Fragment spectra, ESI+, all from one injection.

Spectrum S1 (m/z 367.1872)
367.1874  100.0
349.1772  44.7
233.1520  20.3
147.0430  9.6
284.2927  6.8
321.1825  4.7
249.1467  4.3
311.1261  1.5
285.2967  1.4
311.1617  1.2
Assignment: Ion formula C23H27O4+; adduct and structure open. tR 31.2 min.
Assigned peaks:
367.1874 precursor
349.1772 C23H25O3+ loss of H2O
321.1825 C22H25O2+ loss of CH2O2
249.1467 C15H21O3+ loss of C8H6O
233.1520 C15H21O2+ loss of C8H6O2
147.0430 C9H7O2+

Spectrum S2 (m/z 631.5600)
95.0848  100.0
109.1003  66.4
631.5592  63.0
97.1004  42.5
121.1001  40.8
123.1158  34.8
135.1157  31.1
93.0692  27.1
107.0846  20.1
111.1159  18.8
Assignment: Ion formula probably C41H75O4+. tR 32.4 min.
Assigned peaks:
631.5592 precursor
135.1157 C10H15+
123.1158 C9H15+
121.1001 C9H13+
111.1159 C8H15+
109.1003 C8H13+
107.0846 C8H11+
97.1004 C7H13+
95.0848 C7H11+
93.0692 C7H9+

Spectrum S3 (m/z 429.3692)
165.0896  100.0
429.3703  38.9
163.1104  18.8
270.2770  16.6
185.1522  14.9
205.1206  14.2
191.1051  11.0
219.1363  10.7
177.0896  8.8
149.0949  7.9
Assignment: Ion formula C29H49O2+; adduct and structure open. tR 32.6 min.
Assigned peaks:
429.3703 precursor
219.1363 C14H19O2+
205.1206 C13H17O2+
191.1051 C12H15O2+
185.1522 C11H21O2+
177.0896 C11H13O2+
165.0896 C10H13O2+
163.1104 C11H15O+
149.0949 C10H13O+

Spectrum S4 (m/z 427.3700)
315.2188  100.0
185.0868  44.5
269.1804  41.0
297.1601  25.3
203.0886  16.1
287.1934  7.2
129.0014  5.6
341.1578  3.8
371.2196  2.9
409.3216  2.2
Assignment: No confident match or formula. tR 32.8 min.

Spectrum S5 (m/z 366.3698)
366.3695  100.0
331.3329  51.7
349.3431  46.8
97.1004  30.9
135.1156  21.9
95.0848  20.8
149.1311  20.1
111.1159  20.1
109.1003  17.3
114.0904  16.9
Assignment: Ion C24H48NO+, likely [M+H]+ of C24H47NO; structure open. tR 33.6 min.
Assigned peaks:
366.3695 precursor
349.3431 C24H45O+ loss of NH3
331.3329 C24H43+ loss of H2O + NH3
149.1311 C11H17+
135.1156 C10H15+
114.0904 C6H12NO+
111.1159 C8H15+
109.1003 C8H13+
97.1004 C7H13+
95.0848 C7H11+

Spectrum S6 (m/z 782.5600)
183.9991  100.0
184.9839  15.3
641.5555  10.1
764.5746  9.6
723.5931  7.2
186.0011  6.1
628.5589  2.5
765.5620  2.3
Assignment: Ion formula C42H82NNaO8P+; adduct and structure open. This ion alone may not settle the call. tR 33.8 min.
Assigned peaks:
641.5555 C37H79NaO4P+ loss of C5H3NO4

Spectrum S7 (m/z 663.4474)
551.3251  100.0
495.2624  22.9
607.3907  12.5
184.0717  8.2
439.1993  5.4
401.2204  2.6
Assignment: Formula C42H63O4P, ion [M+H]+. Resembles Tris(2,4-di-tert-butylphenyl)phosphate (CC(C)(C)c1ccc(OP(=O)(Oc2ccc(C(C)(C)C)cc2C(C)(C)C)Oc2ccc(C(C)(C)C)cc2C(C)(C)C)c(C(C)(C)C)c1) but not peak for peak; possibly an isomer. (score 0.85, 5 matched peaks). tR 34.3 min.
Assigned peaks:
551.3251 C34H48O4P+ loss of C8H16
495.2624 C30H40O4P+ loss of C12H24
439.1993 C26H32O4P+

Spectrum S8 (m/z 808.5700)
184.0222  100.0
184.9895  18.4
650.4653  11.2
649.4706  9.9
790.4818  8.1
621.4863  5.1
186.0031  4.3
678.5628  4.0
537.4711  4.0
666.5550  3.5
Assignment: No confident match or formula. tR 35.2 min.

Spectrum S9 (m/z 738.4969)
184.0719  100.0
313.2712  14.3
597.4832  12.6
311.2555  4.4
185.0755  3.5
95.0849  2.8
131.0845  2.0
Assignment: Ion formula C41H73NO8P+; adduct and structure open. tR 36.2 min.
Assigned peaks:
597.4832 C39H65O4+ loss of C2H8NO4P
313.2712 C19H37O3+
311.2555 C19H35O3+
184.0719 C5H15NO4P+

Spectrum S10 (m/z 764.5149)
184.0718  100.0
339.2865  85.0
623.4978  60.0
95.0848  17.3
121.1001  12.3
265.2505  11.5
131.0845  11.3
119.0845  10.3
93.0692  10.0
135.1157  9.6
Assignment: Ion formula C43H75NO8P+; adduct and structure open. Class: Glycerophospholipids. tR 36.7 min.
Assigned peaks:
623.4978 C41H67O4+ loss of C2H8NO4P
339.2865 C21H39O3+
265.2505 C18H33O+
184.0718 C5H15NO4P+
135.1157 C10H15+
131.0845 C10H11+
121.1001 C9H13+
119.0845 C9H11+
95.0848 C7H11+
93.0692 C7H9+

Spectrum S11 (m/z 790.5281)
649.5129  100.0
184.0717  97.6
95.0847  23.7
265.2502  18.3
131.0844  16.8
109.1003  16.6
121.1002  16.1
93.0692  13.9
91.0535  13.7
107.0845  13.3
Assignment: Ion formula C45H77NO8P+; adduct and structure open. Class: Glycerophospholipids. tR 38.7 min.
Assigned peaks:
649.5129 C43H69O4+ loss of C2H8NO4P
265.2502 C18H33O+
184.0717 C5H15NO4P+
131.0844 C10H11+
121.1002 C9H13+
109.1003 C8H13+
107.0845 C8H11+
95.0847 C7H11+
93.0692 C7H9+
91.0535 C7H7+

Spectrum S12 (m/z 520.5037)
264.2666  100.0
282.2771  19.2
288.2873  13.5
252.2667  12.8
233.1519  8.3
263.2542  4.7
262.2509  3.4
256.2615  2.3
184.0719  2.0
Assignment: ceramide; Cer 18:1;O2/16:0; C34H67NO3; [M+H-H2O]+. tR 39.0 min.
Assigned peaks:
288.2873 C17H38NO2+
282.2771 C18H36NO+
264.2666 C18H34N+
252.2667 C17H34N+

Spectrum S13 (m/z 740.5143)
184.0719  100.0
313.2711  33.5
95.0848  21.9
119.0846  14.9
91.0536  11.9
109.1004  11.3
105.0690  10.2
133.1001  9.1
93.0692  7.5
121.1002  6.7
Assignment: Ion formula C41H75NO8P+; adduct and structure open. tR 39.4 min.
Assigned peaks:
313.2711 C19H37O3+
184.0719 C5H15NO4P+
133.1001 C10H13+
121.1002 C9H13+
119.0846 C9H11+
109.1004 C8H13+
105.0690 C8H9+
95.0848 C7H11+
93.0692 C7H9+
91.0536 C7H7+

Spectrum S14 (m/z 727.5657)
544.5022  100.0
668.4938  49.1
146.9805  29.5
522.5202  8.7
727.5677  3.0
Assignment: Ion C39H81N2NaO6P+, likely [M+Na]+ of C39H81N2O6P; structure open. tR 39.5 min.
Assigned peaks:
727.5677 precursor
668.4938 C36H72NNaO6P+ loss of C3H9N
544.5022 C34H67NNaO2+ loss of C5H14NO4P
522.5202 C34H68NO2+
146.9805 C2H5NaO4P+

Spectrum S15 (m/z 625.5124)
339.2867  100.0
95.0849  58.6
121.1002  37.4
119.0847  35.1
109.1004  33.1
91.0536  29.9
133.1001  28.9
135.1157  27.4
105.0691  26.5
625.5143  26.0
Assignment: Ion C41H69O4+, likely [M+H-H2O]+ of C41H70O5; structure open. Class: Glycerolipids. tR 39.8 min.
Assigned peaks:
625.5143 precursor
339.2867 C21H39O3+
135.1157 C10H15+
133.1001 C10H13+
121.1002 C9H13+
119.0847 C9H11+
109.1004 C8H13+
105.0691 C8H9+
95.0849 C7H11+
91.0536 C7H7+

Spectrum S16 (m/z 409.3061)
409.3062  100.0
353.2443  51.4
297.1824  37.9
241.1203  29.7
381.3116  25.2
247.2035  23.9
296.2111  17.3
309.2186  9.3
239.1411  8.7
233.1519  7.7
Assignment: Ion C28H41O2+, likely [M+H]+ of C28H40O2; structure open. tR 40.7 min.
Assigned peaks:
409.3062 precursor
381.3116 C27H41O+ loss of CO
353.2443 C24H33O2+ loss of C4H8
309.2186 C22H29O+ loss of C6H12O
297.1824 C20H25O2+ loss of C8H16
296.2111 C21H28O+•
247.2035 C17H27O+ loss of C11H14O
241.1203 C16H17O2+ loss of C12H24
239.1411 C17H19O+ loss of C11H22O
233.1519 C15H21O2+ loss of C13H20
Ranked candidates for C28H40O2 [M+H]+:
CC(C)(C)C1=CC(=C2C=C(C(C)(C)C)C(=O)C(C(C)(C)C)=C2)C=C(C(C)(C)C)C1=O: 0.32
CCCCC1=CC(=C2C=C(CCCC)C(=O)C(CCCC)=C2)C=C(CCCC)C1=O: 0.07
CCC(C)C1=CC(=C2C=C(C(C)CC)C(=O)C(C(C)CC)=C2)C=C(C(C)CC)C1=O: 0.06
CC(C)(C)C1=CC(=C2C=C(C(C)(C)C)C(=O)C(C(C)(C)C)=C2)C(=O)C(C(C)(C)C)=C1: 0.03
none of these: 0.52

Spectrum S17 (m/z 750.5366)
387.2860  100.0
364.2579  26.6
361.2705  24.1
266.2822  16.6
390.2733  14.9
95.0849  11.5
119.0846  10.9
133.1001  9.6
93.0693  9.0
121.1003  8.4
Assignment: Ion formula C43H77NO7P+; adduct and structure open. tR 43.2 min.
Assigned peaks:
390.2733 C20H41NO4P+
387.2860 C25H39O3+
364.2579 C18H39NO4P+
361.2705 C23H37O3+
266.2822 C18H36N+
133.1001 C10H13+
121.1003 C9H13+
119.0846 C9H11+
95.0849 C7H11+
93.0693 C7H9+

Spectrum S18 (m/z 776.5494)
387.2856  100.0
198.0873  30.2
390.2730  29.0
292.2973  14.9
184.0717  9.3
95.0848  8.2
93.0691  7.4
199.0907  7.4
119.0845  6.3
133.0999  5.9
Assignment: Ion formula C45H79NO7P+; adduct and structure open. Class: Glycerophospholipids. tR 43.3 min.
Assigned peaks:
390.2730 C20H41NO4P+
387.2856 C25H39O3+
292.2973 C20H38N+
198.0873 C6H17NO4P+
184.0717 C5H15NO4P+
133.0999 C10H13+
119.0845 C9H11+
95.0848 C7H11+
93.0691 C7H9+

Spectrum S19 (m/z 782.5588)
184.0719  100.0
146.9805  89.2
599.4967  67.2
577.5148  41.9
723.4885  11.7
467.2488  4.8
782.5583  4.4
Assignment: Ion formula C42H82NNaO8P+; adduct and structure open. tR 43.3 min.
Assigned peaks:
782.5583 precursor
723.4885 C39H73NaO8P+ loss of C3H9N
577.5148 C37H69O4+
467.2488 C23H41NaO6P+
146.9805 C2H5NaO4P+

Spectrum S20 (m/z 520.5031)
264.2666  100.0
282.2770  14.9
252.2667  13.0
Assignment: Cer 18:1;O2/16:0, C34H67NO3, [M+H-H2O]+; ceramide by its class-specific fragments. Double-bond positions are not determined. tR 44.0 min.
Assigned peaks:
282.2770 C18H36NO+
264.2666 C18H34N+
252.2667 C17H34N+

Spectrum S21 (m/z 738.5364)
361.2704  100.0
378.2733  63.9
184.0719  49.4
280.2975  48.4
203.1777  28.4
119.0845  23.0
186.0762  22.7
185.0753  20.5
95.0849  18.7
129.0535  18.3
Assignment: Ion formula C42H77NO7P+; adduct and structure open. tR 44.9 min.
Assigned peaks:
378.2733 C19H41NO4P+
361.2704 C23H37O3+
280.2975 C19H38N+
203.1777 C15H23+
184.0719 C5H15NO4P+
129.0535 C6H9O3+
119.0845 C9H11+
95.0849 C7H11+

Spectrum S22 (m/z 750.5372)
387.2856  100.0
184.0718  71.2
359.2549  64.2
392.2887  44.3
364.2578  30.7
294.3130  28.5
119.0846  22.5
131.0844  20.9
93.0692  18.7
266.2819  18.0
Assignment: Ion formula C43H77NO7P+; adduct and structure open. tR 45.4 min.
Assigned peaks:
392.2887 C20H43NO4P+
387.2856 C25H39O3+
364.2578 C18H39NO4P+
359.2549 C23H35O3+
294.3130 C20H40N+
266.2819 C18H36N+
184.0718 C5H15NO4P+
131.0844 C10H11+
119.0846 C9H11+
93.0692 C7H9+

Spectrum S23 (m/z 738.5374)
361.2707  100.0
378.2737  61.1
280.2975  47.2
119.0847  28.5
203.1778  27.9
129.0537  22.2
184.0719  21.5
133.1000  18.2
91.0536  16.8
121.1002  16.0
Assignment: Ion formula C42H77NO7P+; adduct and structure open. tR 45.9 min.
Assigned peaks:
378.2737 C19H41NO4P+
361.2707 C23H37O3+
280.2975 C19H38N+
203.1778 C15H23+
184.0719 C5H15NO4P+
133.1000 C10H13+
129.0537 C6H9O3+
121.1002 C9H13+
119.0847 C9H11+
91.0536 C7H7+

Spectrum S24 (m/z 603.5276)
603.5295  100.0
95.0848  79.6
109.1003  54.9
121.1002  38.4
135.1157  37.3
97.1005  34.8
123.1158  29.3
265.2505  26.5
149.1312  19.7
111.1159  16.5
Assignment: Ion C39H71O4+, likely [M+H-H2O]+ of C39H72O5; structure open. Class: Glycerolipids. tR 46.9 min.
Assigned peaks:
603.5295 precursor
265.2505 C18H33O+
149.1312 C11H17+
135.1157 C10H15+
123.1158 C9H15+
121.1002 C9H13+
111.1159 C8H15+
109.1003 C8H13+
97.1005 C7H13+
95.0848 C7H11+

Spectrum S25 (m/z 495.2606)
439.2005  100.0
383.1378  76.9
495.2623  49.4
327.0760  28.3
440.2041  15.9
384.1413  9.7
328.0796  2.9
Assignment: Ion C30H40O4P+, likely [M+H]+ of C30H39O4P; structure open. tR 47.3 min.
Assigned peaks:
495.2623 precursor
439.2005 C26H32O4P+ loss of C4H8
383.1378 C22H24O4P+ loss of C8H16
327.0760 C18H16O4P+ loss of C12H24
Ranked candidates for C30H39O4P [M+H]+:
tris(4-tert-butylphenyl) phosphate, CC(C)(C)c1ccc(OP(=O)(Oc2ccc(C(C)(C)C)cc2)Oc2ccc(C(C)(C)C)cc2)cc1: 0.50
Tris(tert-butylphenyl) phosphate, CC(C)(C)c1ccccc1OP(=O)(Oc1ccccc1C(C)(C)C)Oc1ccccc1C(C)(C)C: 0.09
tris[4-(2-methylpropyl)phenyl] phosphate, CC(C)Cc1ccc(OP(=O)(Oc2ccc(CC(C)C)cc2)Oc2ccc(CC(C)C)cc2)cc1: 0.06
none of these: 0.35

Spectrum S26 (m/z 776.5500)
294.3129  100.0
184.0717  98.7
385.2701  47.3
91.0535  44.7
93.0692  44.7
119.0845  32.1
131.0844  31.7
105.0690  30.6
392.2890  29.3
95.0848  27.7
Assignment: Ion formula C45H79NO7P+; adduct and structure open. tR 48.2 min.
Assigned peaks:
392.2890 C20H43NO4P+
385.2701 C25H37O3+
294.3129 C20H40N+
184.0717 C5H15NO4P+
131.0844 C10H11+
119.0845 C9H11+
105.0690 C8H9+
95.0848 C7H11+
93.0692 C7H9+
91.0535 C7H7+

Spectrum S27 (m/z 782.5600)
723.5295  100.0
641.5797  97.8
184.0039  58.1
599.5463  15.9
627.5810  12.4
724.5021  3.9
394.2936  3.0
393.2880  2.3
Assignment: No confident match or formula. tR 49.1 min.

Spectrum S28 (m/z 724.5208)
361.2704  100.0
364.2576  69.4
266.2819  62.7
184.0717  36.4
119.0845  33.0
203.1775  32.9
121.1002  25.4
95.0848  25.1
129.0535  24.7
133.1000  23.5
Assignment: Ion formula C41H75NO7P+; adduct and structure open. tR 50.0 min.
Assigned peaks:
364.2576 C18H39NO4P+
361.2704 C23H37O3+
266.2819 C18H36N+
203.1775 C15H23+
184.0717 C5H15NO4P+
133.1000 C10H13+
129.0535 C6H9O3+
121.1002 C9H13+
119.0845 C9H11+
95.0848 C7H11+

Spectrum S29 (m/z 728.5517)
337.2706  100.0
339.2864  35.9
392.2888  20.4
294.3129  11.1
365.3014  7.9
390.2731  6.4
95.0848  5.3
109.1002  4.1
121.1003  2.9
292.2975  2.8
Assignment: Ion formula C41H79NO7P+; adduct and structure open. tR 50.2 min.
Assigned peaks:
392.2888 C20H43NO4P+
390.2731 C20H41NO4P+
365.3014 C23H41O3+
339.2864 C21H39O3+
337.2706 C21H37O3+
294.3129 C20H40N+
109.1002 C8H13+
95.0848 C7H11+

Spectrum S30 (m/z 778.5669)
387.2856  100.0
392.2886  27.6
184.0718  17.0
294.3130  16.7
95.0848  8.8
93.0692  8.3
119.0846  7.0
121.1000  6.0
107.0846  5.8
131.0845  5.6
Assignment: Ion formula C45H81NO7P+; adduct and structure open. Class: Glycerophospholipids. tR 50.6 min.
Assigned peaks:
392.2886 C20H43NO4P+
387.2856 C25H39O3+
294.3130 C20H40N+
184.0718 C5H15NO4P+
131.0845 C10H11+
121.1000 C9H13+
119.0846 C9H11+
107.0846 C8H11+
95.0848 C7H11+
93.0692 C7H9+

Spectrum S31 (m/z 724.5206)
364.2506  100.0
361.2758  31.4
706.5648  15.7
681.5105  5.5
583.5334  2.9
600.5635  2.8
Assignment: Ion formula C41H75NO7P+; adduct and structure open. tR 51.1 min.

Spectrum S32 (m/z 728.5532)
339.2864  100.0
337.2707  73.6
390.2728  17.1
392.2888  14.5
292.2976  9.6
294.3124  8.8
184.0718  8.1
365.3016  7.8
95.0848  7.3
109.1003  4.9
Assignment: Ion C41H79NO7P+, likely [M+H]+ of C41H78NO7P; structure open. tR 51.3 min.
Assigned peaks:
392.2888 C20H43NO4P+
390.2728 C20H41NO4P+
365.3016 C23H41O3+
339.2864 C21H39O3+
337.2707 C21H37O3+
294.3124 C20H40N+
292.2976 C20H38N+
184.0718 C5H15NO4P+
109.1003 C8H13+
95.0848 C7H11+

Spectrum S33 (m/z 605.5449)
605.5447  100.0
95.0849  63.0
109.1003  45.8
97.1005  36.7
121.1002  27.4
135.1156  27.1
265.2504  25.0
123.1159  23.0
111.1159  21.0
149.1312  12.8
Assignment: Ion C39H73O4+, likely [M+H-H2O]+ of C39H74O5; structure open. tR 51.7 min.
Assigned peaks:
605.5447 precursor
265.2504 C18H33O+
149.1312 C11H17+
135.1156 C10H15+
123.1159 C9H15+
121.1002 C9H13+
111.1159 C8H15+
109.1003 C8H13+
97.1005 C7H13+
95.0849 C7H11+

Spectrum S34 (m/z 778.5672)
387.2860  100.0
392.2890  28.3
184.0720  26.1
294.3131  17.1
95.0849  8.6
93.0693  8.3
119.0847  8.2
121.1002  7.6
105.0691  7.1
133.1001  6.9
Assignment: Ion formula C45H81NO7P+; adduct and structure open. tR 51.7 min.
Assigned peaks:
392.2890 C20H43NO4P+
387.2860 C25H39O3+
294.3131 C20H40N+
184.0720 C5H15NO4P+
133.1001 C10H13+
121.1002 C9H13+
119.0847 C9H11+
105.0691 C8H9+
95.0849 C7H11+
93.0693 C7H9+

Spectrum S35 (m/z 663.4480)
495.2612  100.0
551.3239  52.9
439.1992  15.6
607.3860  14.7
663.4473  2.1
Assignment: [M+H]+ of Tris(2,4-di-tert-butylphenyl)phosphate (C42H63O4P); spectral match. CC(C)(C)c1ccc(OP(=O)(Oc2ccc(C(C)(C)C)cc2C(C)(C)C)Oc2ccc(C(C)(C)C)cc2C(C)(C)C)c(C(C)(C)C)c1. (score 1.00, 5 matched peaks). tR 52.1 min.
Assigned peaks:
663.4473 precursor
607.3860 C38H56O4P+ loss of C4H8
551.3239 C34H48O4P+ loss of C8H16
495.2612 C30H40O4P+ loss of C12H24
439.1992 C26H32O4P+

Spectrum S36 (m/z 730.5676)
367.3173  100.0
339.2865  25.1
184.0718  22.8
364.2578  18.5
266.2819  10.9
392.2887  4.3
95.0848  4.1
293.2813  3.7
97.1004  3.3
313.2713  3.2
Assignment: Ion formula C41H81NO7P+; adduct and structure open. Class: Glycerophospholipids. tR 52.7 min.
Assigned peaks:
392.2887 C20H43NO4P+
367.3173 C23H43O3+
364.2578 C18H39NO4P+
339.2865 C21H39O3+
266.2819 C18H36N+
184.0718 C5H15NO4P+
95.0848 C7H11+

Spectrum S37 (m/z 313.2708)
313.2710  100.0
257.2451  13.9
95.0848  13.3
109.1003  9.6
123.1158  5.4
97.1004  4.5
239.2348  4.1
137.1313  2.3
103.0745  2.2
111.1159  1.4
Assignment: Ion formula C19H37O3+; adduct and structure open. tR 53.6 min.
Assigned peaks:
313.2710 precursor
257.2451 C16H33O2+ loss of C3H4O
239.2348 C16H31O+ loss of C3H6O2
137.1313 C10H17+ loss of C9H20O3
123.1158 C9H15+ loss of C10H22O3
111.1159 C8H15+
109.1003 C8H13+
103.0745 C5H11O2+
97.1004 C7H13+
95.0848 C7H11+

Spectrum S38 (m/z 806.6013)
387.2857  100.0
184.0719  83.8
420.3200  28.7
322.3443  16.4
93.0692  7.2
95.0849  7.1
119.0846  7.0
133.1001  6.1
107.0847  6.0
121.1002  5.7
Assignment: Ion formula C47H85NO7P+; adduct and structure open. tR 54.0 min.
Assigned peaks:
420.3200 C22H47NO4P+
387.2857 C25H39O3+
322.3443 C22H44N+
184.0719 C5H15NO4P+
133.1001 C10H13+
121.1002 C9H13+
119.0846 C9H11+
107.0847 C8H11+
95.0849 C7H11+
93.0692 C7H9+

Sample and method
Organism: Homo sapiens
MS platform: LTQ Orbitrap Velos
Preparation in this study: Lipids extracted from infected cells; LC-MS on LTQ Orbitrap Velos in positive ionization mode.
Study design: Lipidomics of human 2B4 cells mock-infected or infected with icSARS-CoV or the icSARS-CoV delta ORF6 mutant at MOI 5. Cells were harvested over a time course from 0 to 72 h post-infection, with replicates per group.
This injection: dose: MOI 5; method: lipidomics, positive ionization, LTQ Orbitrap Velos; treatment: icSARS-CoV delta ORF6 mutant infection; strain: 2B4; material: cells; time: 72 h post-infection
Dataset: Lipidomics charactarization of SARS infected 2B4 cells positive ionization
